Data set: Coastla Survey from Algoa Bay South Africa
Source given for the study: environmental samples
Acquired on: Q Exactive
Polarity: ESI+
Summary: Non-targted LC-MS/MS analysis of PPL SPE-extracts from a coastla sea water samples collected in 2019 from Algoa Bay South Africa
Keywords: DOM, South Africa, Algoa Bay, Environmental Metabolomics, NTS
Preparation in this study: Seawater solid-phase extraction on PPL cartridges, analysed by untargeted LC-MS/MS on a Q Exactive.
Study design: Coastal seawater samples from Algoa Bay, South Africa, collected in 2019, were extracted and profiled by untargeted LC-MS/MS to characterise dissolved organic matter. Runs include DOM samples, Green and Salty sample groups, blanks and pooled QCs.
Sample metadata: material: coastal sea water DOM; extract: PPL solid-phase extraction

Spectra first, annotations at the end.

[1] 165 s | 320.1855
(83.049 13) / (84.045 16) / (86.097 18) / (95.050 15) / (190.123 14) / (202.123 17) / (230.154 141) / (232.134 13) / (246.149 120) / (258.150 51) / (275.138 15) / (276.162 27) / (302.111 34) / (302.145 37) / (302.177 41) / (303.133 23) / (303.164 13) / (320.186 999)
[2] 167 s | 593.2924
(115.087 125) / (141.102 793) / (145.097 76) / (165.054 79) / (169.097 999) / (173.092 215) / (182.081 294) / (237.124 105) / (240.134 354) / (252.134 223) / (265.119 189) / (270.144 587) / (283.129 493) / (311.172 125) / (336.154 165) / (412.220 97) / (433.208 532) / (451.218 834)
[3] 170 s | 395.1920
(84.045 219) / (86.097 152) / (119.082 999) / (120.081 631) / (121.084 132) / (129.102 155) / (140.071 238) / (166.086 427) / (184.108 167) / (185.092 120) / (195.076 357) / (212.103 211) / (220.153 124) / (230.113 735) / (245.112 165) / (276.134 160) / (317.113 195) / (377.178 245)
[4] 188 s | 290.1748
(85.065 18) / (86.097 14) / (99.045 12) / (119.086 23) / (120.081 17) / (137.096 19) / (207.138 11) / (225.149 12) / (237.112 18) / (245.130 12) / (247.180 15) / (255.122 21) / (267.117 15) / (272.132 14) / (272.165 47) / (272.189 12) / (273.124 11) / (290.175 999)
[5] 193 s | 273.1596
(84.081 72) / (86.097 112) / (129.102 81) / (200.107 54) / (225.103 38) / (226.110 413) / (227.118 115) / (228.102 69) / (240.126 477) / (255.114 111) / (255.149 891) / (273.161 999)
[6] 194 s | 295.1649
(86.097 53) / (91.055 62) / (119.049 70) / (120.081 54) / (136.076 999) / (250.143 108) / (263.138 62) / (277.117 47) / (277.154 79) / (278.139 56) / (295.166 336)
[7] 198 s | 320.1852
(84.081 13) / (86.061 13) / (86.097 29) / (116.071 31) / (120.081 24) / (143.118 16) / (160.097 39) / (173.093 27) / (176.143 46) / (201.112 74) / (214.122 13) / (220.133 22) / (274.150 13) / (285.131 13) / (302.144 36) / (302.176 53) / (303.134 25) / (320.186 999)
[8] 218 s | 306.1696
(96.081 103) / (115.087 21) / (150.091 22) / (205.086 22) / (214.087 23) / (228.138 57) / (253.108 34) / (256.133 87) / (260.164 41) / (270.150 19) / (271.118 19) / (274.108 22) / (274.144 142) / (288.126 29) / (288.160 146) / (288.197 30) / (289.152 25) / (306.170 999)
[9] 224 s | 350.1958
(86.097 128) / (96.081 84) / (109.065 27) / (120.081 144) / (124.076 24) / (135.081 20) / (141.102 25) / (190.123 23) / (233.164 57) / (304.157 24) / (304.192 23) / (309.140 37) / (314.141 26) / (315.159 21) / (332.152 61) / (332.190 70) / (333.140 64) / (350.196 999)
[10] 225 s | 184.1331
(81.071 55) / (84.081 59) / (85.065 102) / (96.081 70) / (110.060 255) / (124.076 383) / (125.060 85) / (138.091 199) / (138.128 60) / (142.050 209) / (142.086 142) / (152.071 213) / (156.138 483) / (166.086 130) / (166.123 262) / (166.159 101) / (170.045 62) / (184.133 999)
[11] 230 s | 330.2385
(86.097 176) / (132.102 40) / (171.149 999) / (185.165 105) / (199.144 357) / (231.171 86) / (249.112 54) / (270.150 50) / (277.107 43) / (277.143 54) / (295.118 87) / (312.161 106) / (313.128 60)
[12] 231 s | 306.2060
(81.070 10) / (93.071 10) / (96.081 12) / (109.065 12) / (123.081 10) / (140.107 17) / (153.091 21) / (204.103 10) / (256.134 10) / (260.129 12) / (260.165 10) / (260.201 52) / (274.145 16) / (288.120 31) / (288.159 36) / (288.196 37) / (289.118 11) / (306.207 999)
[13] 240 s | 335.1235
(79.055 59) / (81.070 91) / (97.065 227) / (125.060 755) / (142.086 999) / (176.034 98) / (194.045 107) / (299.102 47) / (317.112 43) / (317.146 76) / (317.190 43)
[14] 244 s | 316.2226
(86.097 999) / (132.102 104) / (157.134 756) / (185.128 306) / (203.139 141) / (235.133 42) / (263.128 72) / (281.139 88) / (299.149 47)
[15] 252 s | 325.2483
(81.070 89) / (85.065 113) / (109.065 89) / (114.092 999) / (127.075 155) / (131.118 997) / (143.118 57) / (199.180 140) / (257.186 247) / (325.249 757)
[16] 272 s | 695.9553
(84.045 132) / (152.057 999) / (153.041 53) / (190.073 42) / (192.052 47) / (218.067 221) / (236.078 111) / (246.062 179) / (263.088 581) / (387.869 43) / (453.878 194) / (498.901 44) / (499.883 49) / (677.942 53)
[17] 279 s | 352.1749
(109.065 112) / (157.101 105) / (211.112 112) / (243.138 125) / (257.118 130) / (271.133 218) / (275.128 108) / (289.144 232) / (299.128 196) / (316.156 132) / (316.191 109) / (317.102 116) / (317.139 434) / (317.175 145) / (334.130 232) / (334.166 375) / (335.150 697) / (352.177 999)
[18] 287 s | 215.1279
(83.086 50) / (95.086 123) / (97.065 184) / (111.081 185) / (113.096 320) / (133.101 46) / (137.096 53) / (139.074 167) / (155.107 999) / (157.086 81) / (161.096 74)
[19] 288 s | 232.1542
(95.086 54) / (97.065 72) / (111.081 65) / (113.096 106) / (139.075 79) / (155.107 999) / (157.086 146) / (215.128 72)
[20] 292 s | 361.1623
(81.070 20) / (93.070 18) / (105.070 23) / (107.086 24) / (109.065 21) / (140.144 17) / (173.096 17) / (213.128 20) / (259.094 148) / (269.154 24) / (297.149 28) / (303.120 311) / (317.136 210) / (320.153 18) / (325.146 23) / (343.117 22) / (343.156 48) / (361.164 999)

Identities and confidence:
1 (320.1855): Ion formula C18H26NO4+; adduct and structure open. Confidence 0.98.
Peak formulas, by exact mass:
- 320.186 C18H26NO4+ (precursor)
- 258.150 C16H20NO2+ (C2H6O2 lost)
- 246.149 C15H20NO2+ (C3H6O2 lost)
- 232.134 C14H18NO2+ (C4H8O2 lost)
- 230.154 C15H20NO+ (C3H6O3 lost)
- 202.123 C13H16NO+
- 190.123 C12H16NO+
- 95.050 C6H7O+
- 86.097 C5H12N+
- 84.045 C4H6NO+
- 83.049 C5H7O+
2 (593.2924): Ion C27H41N6O9+, likely [M+H]+ of C27H40N6O9; structure open. Class: Polypeptides.
Possible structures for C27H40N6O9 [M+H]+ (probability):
- CC(N)C(=O)NC(C)C(=O)N1CCCC1C(=O)NC(C)C(=O)NC(C(=O)NC(Cc1ccc(O)cc1)C(=O)O)C(C)O (in silico) (0.16)
- not listed (0.84)
Peak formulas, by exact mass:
- 451.218 C21H31N4O7+
- 433.208 C21H29N4O6+
- 412.220 C18H30N5O6+
- 283.129 C13H19N2O5+
- 270.144 C10H18N6O3+•
- 265.119 C13H17N2O4+
- 252.134 C12H18N3O3+
- 240.134 C9H16N6O2+•
- 237.124 C12H17N2O3+
- 182.081 C9H12NO3+
- 173.092 C7H13N2O3+
- 169.097 C8H13N2O2+
- 165.054 C9H9O3+
- 145.097 C6H13N2O2+
- 141.102 C7H13N2O+
- 115.087 C5H11N2O+
3 (395.1920): Ion C18H27N4O6+, likely [M+H]+ of C18H26N4O6; structure open. Class: Polypeptides.
Possible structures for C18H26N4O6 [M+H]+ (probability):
- Thr-Gln-Phe, CC(O)C(N)C(=O)NC(CCC(N)=O)C(=O)NC(Cc1ccccc1)C(=O)O (0.48)
- not listed (0.52)
Peak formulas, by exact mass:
- 276.134 C14H18N3O3+
- 230.113 C9H16N3O4+
- 212.103 C9H14N3O3+
- 195.076 C9H11N2O3+
- 185.092 C8H13N2O3+
- 184.108 C8H14N3O2+
- 166.086 C9H12NO2+
- 140.071 C7H10NO2+
- 129.102 C6H13N2O+
- 120.081 C8H10N+
- 119.082 C4H11N2O2+
- 86.097 C5H12N+
- 84.045 C4H6NO+
4 (290.1748): Ion formula C17H24NO3+; adduct and structure open.
Peak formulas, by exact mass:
- 290.175 C17H24NO3+ (precursor)
- 272.165 C17H22NO2+ (H2O lost)
- 225.149 C13H21O3+ (C4H3N lost)
- 207.138 C13H19O2+ (C4H5NO lost)
- 137.096 C9H13O+
- 120.081 C8H10N+
- 119.086 C9H11+
- 99.045 C5H7O2+
- 86.097 C5H12N+
- 85.065 C5H9O+
5 (273.1596): Ion C16H21N2O2+, likely [M+H]+ of C16H20N2O2; structure open.
Peak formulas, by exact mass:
- 273.161 C16H21N2O2+ (precursor)
- 255.149 C16H19N2O+ (H2O lost)
- 240.126 C15H16N2O+•
- 228.102 C14H14NO2+ (C2H7N lost)
- 227.118 C14H15N2O+ (C2H6O lost)
- 226.110 C14H14N2O+•
- 225.103 C14H13N2O+ (C2H8O lost)
- 200.107 C13H14NO+ (C3H7NO lost)
- 129.102 C6H13N2O+
- 86.097 C5H12N+
- 84.081 C5H10N+
6 (295.1649): Formula C15H22N2O4, ion [M+H]+. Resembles H-Tyr-Leu-OH (CC(C)CC(NC(=O)C(N)Cc1ccc(O)cc1)C(=O)O) but not peak for peak; possibly an isomer. Ambiguous: H-Tyr-Ile-OH (CCC(C)C(NC(=O)C(N)Cc1ccc(O)cc1)C(=O)O) fits too.
Peak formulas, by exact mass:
- 295.166 C15H23N2O4+ (precursor)
- 278.139 C15H20NO4+ (NH3 lost)
- 136.076 C8H10NO+
- 120.081 C8H10N+
- 119.049 C8H7O+
- 91.055 C7H7+
- 86.097 C5H12N+
7 (320.1852): Ion formula C18H26NO4+; adduct and structure open.
Peak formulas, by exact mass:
- 320.186 C18H26NO4+ (precursor)
- 302.176 C18H24NO3+ (H2O lost)
- 220.133 C13H18NO2+
- 214.122 C14H16NO+
- 201.112 C10H17O4+
- 176.143 C12H18N+
- 160.097 C7H14NO3+
- 120.081 C8H10N+
- 116.071 C5H10NO2+
- 86.097 C5H12N+
- 86.061 C4H8NO+
- 84.081 C5H10N+
8 (306.1696): Ion C17H24NO4+, likely [M+H]+ of C17H23NO4; structure open. Confidence 0.86.
Peak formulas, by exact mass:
- 306.170 C17H24NO4+ (precursor)
- 288.160 C17H22NO3+ (H2O lost)
- 274.144 C16H20NO3+ (CH4O lost)
- 270.150 C17H20NO2+ (2 H2O lost)
- 260.164 C16H22NO2+ (CH2O2 lost)
- 256.133 C16H18NO2+ (CH6O2 lost)
- 228.138 C15H18NO+ (C2H6O3 lost)
- 205.086 C12H13O3+
- 150.091 C9H12NO+
- 96.081 C6H10N+
9 (350.1958): Ion formula C19H28NO5+; adduct and structure open. Confidence 0.93.
Peak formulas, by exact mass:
- 350.196 C19H28NO5+ (precursor)
- 315.159 C19H23O4+ (H2O + NH3 lost)
- 304.192 C18H26NO3+ (CH2O2 lost)
- 190.123 C12H16NO+
- 135.081 C9H11O+
- 124.076 C7H10NO+
- 120.081 C8H10N+
- 109.065 C7H9O+
- 96.081 C6H10N+
- 86.097 C5H12N+
10 (184.1331): Ion formula C10H18NO2+; adduct and structure open. Confidence 0.98.
Peak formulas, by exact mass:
- 184.133 C10H18NO2+ (precursor)
- 166.123 C10H16NO+ (H2O lost)
- 156.138 C9H18NO+ (CO lost)
- 142.086 C7H12NO2+ (C3H6 lost)
- 138.128 C9H16N+ (CH2O2 lost)
- 138.091 C8H12NO+ (C2H6O lost)
- 125.060 C7H9O2+ (C3H9N lost)
- 124.076 C7H10NO+ (C3H8O lost)
- 110.060 C6H8NO+ (C4H10O lost)
- 96.081 C6H10N+ (C4H8O2 lost)
- 85.065 C5H9O+ (C5H9NO lost)
- 84.081 C5H10N+
- 81.071 C6H9+
11 (330.2385): Ion C16H32N3O4+, likely [M+H]+ of C16H31N3O4; structure open. Confidence 0.95.
Possible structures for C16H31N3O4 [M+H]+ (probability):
- Val-Val-Ile, CCC(C)C(NC(=O)C(NC(=O)C(N)C(C)C)C(C)C)C(=O)O (0.25)
- Val-Val-Leu, CC(C)CC(NC(=O)C(NC(=O)C(N)C(C)C)C(C)C)C(=O)O (0.16)
- not listed (0.59)
Peak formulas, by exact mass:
- 231.171 C11H23N2O3+ (C5H9NO lost)
- 199.144 C10H19N2O2+
- 185.165 C10H21N2O+
- 171.149 C9H19N2O+
- 132.102 C6H14NO2+
- 86.097 C5H12N+
12 (306.2060): Ion formula C18H28NO3+; adduct and structure open.
Peak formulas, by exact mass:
- 306.207 C18H28NO3+ (precursor)
- 288.196 C18H26NO2+ (H2O lost)
- 260.201 C17H26NO+ (CH2O2 lost)
- 260.165 C16H22NO2+ (C2H6O lost)
- 204.103 C12H14NO2+
- 153.091 C9H13O2+
- 140.107 C8H14NO+
- 123.081 C8H11O+
- 109.065 C7H9O+
- 96.081 C6H10N+
- 93.071 C7H9+
- 81.070 C6H9+
13 (335.1235): Tentative composition C16H19N2O6+. Confidence 0.80.
Peak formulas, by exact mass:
- 194.045 C9H8NO4+
- 176.034 C9H6NO3+
- 142.086 C7H12NO2+
- 125.060 C7H9O2+
- 97.065 C6H9O+
- 81.070 C6H9+
- 79.055 C6H7+
14 (316.2226): Ion C15H30N3O4+, likely [M+H]+ of C15H29N3O4; structure open. Confidence 0.97.
Possible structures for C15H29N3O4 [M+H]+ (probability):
- Leu-Ala-Leu, CC(C)CC(N)C(=O)NC(C)C(=O)NC(CC(C)C)C(=O)O (0.13)
- not listed (0.87)
Peak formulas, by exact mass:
- 203.139 C9H19N2O3+
- 185.128 C9H17N2O2+
- 157.134 C8H17N2O+
- 132.102 C6H14NO2+
- 86.097 C5H12N+
15 (325.2483): Ion formula C18H33N2O3+; adduct and structure open. Confidence 1.00.
Peak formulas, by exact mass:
- 325.249 C18H33N2O3+ (precursor)
- 257.186 C13H25N2O3+ (C5H8 lost)
- 199.180 C11H23N2O+
- 143.118 C7H15N2O+
- 131.118 C6H15N2O+
- 127.075 C7H11O2+
- 114.092 C6H12NO+
- 109.065 C7H9O+
- 85.065 C5H9O+
- 81.070 C6H9+
16 (695.9553): Best formula C17H11BrFN9O16 as [M+H]+; not identified further.
Peak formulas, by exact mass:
- 236.078 C9H10N5O3+
- 192.052 C7H6N5O2+
- 190.073 C8H8N5O+
- 153.041 C5H5N4O2+
- 84.045 C4H6NO+
17 (352.1749): Ion formula C18H26NO6+; adduct and structure open. Confidence 1.00.
Peak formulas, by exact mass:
- 352.177 C18H26NO6+ (precursor)
- 335.150 C18H23O6+ (NH3 lost)
- 334.166 C18H24NO5+ (H2O lost)
- 317.139 C18H21O5+ (H2O + NH3 lost)
- 316.156 C18H22NO4+ (2 H2O lost)
- 299.128 C18H19O4+ (2 H2O + NH3 lost)
- 289.144 C17H21O4+ (CH5NO2 lost)
- 275.128 C16H19O4+ (C2H7NO2 lost)
- 271.133 C17H19O3+ (CH7NO3 lost)
- 257.118 C16H17O3+ (C2H9NO3 lost)
- 243.138 C16H19O2+
- 211.112 C15H15O+
- 157.101 C12H13+
- 109.065 C7H9O+
18 (215.1279): Ion formula C11H19O4+; adduct and structure open. Confidence 1.00.
Peak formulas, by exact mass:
- 161.096 C11H13O+ (3 H2O lost)
- 157.086 C8H13O3+ (C3H6O lost)
- 155.107 C9H15O2+ (C2H4O2 lost)
- 137.096 C9H13O+ (C2H6O3 lost)
- 113.096 C7H13O+
- 111.081 C7H11O+
- 97.065 C6H9O+
- 95.086 C7H11+
- 83.086 C6H11+
19 (232.1542): Ion formula C11H22NO4+; adduct and structure open. Confidence 1.00.
Peak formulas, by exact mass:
- 215.128 C11H19O4+ (NH3 lost)
- 157.086 C8H13O3+ (C3H9NO lost)
- 155.107 C9H15O2+ (C2H7NO2 lost)
- 139.075 C8H11O2+ (C3H11NO2 lost)
- 113.096 C7H13O+
- 111.081 C7H11O+
- 97.065 C6H9O+
- 95.086 C7H11+
20 (361.1623): Ion formula C18H26NaO6+; adduct and structure open. Another ion of the same compound would help confirm this.
Peak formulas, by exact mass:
- 361.164 C18H26NaO6+ (precursor)
- 317.136 C16H22NaO5+ (C2H4O lost)
- 303.120 C15H20NaO5+ (C3H6O lost)
- 269.154 C18H21O2+ (H5NaO4 lost)
- 259.094 C13H16NaO4+
- 213.128 C15H17O+
- 173.096 C12H13O+
- 109.065 C7H9O+
- 107.086 C8H11+
- 105.070 C8H9+
- 93.070 C7H9+
- 81.070 C6H9+
